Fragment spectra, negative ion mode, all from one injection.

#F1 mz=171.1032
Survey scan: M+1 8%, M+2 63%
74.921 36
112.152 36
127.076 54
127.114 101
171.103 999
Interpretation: Composition C9H15O3-; not identified further. Estimated probability 0.98. RT = 182 s Collision energy 40.
Annotated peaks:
  171.103 C9H15O3- (precursor)
  127.114 C8H15O- loss of CO2
  127.076 C7H11O2- loss of C2H4O

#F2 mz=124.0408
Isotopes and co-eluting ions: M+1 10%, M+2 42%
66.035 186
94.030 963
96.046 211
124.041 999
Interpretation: Composition C6H6NO2-; not identified further. Estimated probability 1.00. RT = 195 s Collision energy 40.
Annotated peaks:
  124.041 C6H6NO2- (precursor)
  96.046 C5H6NO- loss of CO
  94.030 C5H4NO- loss of CH2O
  66.035 C4H4N- loss of C2H2O2

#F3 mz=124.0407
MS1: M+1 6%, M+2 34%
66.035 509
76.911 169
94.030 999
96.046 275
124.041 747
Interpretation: Composition C6H6NO2-; not identified further. Likely class: Organooxygen compounds. Estimated probability 1.00. RT = 206 s Collision energy 40.
Annotated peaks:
  124.041 C6H6NO2- (precursor)
  96.046 C5H6NO- loss of CO
  94.030 C5H4NO- loss of CH2O
  66.035 C4H4N- loss of C2H2O2

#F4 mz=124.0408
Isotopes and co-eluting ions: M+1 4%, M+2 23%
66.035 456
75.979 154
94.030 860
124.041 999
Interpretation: Composition C6H6NO2-; not identified further. Estimated probability 1.00. RT = 226 s Collision energy 40.
Annotated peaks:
  124.041 C6H6NO2- (precursor)
  94.030 C5H4NO- loss of CH2O
  66.035 C4H4N- loss of C2H2O2

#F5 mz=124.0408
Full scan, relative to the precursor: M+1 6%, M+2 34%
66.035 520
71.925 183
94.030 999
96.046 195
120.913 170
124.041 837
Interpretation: Composition C6H6NO2-; not identified further. Estimated probability 1.00. RT = 236 s Collision energy 40.
Annotated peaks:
  124.041 C6H6NO2- (precursor)
  96.046 C5H6NO- loss of CO
  94.030 C5H4NO- loss of CH2O
  66.035 C4H4N- loss of C2H2O2

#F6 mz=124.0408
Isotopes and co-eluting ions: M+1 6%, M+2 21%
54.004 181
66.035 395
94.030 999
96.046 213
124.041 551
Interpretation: Composition C6H6NO2-; not identified further. Estimated probability 1.00. RT = 257 s Collision energy 40.
Annotated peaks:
  124.041 C6H6NO2- (precursor)
  96.046 C5H6NO- loss of CO
  94.030 C5H4NO- loss of CH2O
  66.035 C4H4N- loss of C2H2O2

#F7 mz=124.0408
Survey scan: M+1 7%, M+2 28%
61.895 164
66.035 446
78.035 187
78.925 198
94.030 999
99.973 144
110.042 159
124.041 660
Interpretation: Composition C6H6NO2-; not identified further. Estimated probability 1.00. RT = 267 s Collision energy 40.
Annotated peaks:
  124.041 C6H6NO2- (precursor)
  94.030 C5H4NO- loss of CH2O
  78.035 C5H4N- loss of CH2O2
  66.035 C4H4N- loss of C2H2O2

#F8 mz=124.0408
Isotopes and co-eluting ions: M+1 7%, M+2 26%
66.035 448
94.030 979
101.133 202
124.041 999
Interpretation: Composition C6H6NO2-; not identified further. Estimated probability 1.00. RT = 277 s Collision energy 40.
Annotated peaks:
  124.041 C6H6NO2- (precursor)
  94.030 C5H4NO- loss of CH2O
  66.035 C4H4N- loss of C2H2O2

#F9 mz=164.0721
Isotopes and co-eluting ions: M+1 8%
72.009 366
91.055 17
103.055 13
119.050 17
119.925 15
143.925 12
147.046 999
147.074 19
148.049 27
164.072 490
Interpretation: Phenylalanine, NC(Cc1ccccc1)C(=O)O; C9H11NO2, [M-H]-. No standard was run. Estimated probability 0.97. RT = 293 s Collision energy 40.
Annotated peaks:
  164.072 C9H10NO2- (precursor)
  147.046 C9H7O2- loss of NH3
  72.009 C2H2NO2- loss of C7H8
Ranked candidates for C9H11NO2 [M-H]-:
  Phenylalanine, NC(Cc1ccccc1)C(=O)O, p=97%
  not listed, p=3%

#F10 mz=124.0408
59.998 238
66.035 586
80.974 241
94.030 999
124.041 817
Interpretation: Composition C6H6NO2-; not identified further. Estimated probability 0.99. RT = 298 s Collision energy 40.
Annotated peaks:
  124.041 C6H6NO2- (precursor)
  94.030 C5H4NO- loss of CH2O
  66.035 C4H4N- loss of C2H2O2

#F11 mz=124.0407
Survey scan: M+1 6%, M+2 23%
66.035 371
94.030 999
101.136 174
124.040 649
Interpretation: Composition C6H6NO2-; not identified further. Estimated probability 1.00. RT = 308 s Collision energy 40.
Annotated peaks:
  124.040 C6H6NO2- (precursor)
  94.030 C5H4NO- loss of CH2O
  66.035 C4H4N- loss of C2H2O2

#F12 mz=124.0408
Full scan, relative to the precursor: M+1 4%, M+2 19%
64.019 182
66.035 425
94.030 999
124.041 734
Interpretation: Composition C6H6NO2-; not identified further. Estimated probability 1.00. RT = 319 s Collision energy 40.
Annotated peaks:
  124.041 C6H6NO2- (precursor)
  94.030 C5H4NO- loss of CH2O
  66.035 C4H4N- loss of C2H2O2
  64.019 C4H2N- loss of C2H4O2

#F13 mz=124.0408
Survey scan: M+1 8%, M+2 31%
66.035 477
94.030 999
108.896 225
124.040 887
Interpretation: Composition C6H6NO2-; not identified further. Estimated probability 0.99. RT = 329 s Collision energy 40.
Annotated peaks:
  124.040 C6H6NO2- (precursor)
  94.030 C5H4NO- loss of CH2O
  66.035 C4H4N- loss of C2H2O2

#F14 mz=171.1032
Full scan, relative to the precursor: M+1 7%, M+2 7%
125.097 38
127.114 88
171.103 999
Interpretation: Composition C9H15O3-; not identified further. Estimated probability 1.00. RT = 336 s Collision energy 40.
Annotated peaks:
  171.103 C9H15O3- (precursor)
  127.114 C8H15O- loss of CO2
  125.097 C8H13O- loss of CH2O2

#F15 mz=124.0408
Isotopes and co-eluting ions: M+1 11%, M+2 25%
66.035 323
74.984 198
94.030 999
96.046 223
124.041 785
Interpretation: Composition C6H6NO2-; not identified further. Likely class: Organooxygen compounds. Estimated probability 1.00. RT = 350 s Collision energy 40.
Annotated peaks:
  124.041 C6H6NO2- (precursor)
  96.046 C5H6NO- loss of CO
  94.030 C5H4NO- loss of CH2O
  66.035 C4H4N- loss of C2H2O2

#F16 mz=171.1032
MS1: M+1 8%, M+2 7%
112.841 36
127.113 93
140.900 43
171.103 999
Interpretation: Composition C9H15O3-; not identified further. Estimated probability 0.97. RT = 357 s Collision energy 40.
Annotated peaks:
  171.103 C9H15O3- (precursor)
  127.113 C8H15O- loss of CO2

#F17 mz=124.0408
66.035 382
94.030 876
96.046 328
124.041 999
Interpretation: Composition C6H6NO2-; not identified further. Likely class: Organooxygen compounds. Estimated probability 1.00. RT = 360 s Collision energy 40.
Annotated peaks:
  124.041 C6H6NO2- (precursor)
  96.046 C5H6NO- loss of CO
  94.030 C5H4NO- loss of CH2O
  66.035 C4H4N- loss of C2H2O2

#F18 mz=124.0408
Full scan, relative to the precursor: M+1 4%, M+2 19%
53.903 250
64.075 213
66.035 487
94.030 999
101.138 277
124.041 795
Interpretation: Composition C6H6NO2-; not identified further. Likely class: Organooxygen compounds. Estimated probability 1.00. RT = 370 s Collision energy 40.
Annotated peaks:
  124.041 C6H6NO2- (precursor)
  94.030 C5H4NO- loss of CH2O
  66.035 C4H4N- loss of C2H2O2

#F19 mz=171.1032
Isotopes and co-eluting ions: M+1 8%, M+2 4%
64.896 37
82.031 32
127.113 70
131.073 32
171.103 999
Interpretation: Composition C9H15O3-; not identified further. Estimated probability 0.96. RT = 377 s Collision energy 40.
Annotated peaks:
  171.103 C9H15O3- (precursor)
  131.073 C6H11O3- loss of C3H4
  127.113 C8H15O- loss of CO2

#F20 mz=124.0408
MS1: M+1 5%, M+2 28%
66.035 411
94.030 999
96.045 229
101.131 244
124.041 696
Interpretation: Composition C6H6NO2-; not identified further. Estimated probability 1.00. RT = 380 s Collision energy 40.
Annotated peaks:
  124.041 C6H6NO2- (precursor)
  96.045 C5H6NO- loss of CO
  94.030 C5H4NO- loss of CH2O
  66.035 C4H4N- loss of C2H2O2

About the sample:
Organism or sample type: Mus musculus
MS platform: Thermo Q Exactive HF hybrid Orbitrap
Study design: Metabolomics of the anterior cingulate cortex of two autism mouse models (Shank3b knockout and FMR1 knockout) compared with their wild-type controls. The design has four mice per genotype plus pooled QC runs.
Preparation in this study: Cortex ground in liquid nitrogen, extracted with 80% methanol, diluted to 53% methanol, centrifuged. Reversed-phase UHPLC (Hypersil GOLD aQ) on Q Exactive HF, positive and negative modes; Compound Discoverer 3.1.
Genotype: FMR1 knockout
Material: anterior cingulate cortex
This injection: chromatography: Reversed phase; Thermo Hypersil GOLD aQ (100 x 2.1mm,1.9um); treatment: KO
Title: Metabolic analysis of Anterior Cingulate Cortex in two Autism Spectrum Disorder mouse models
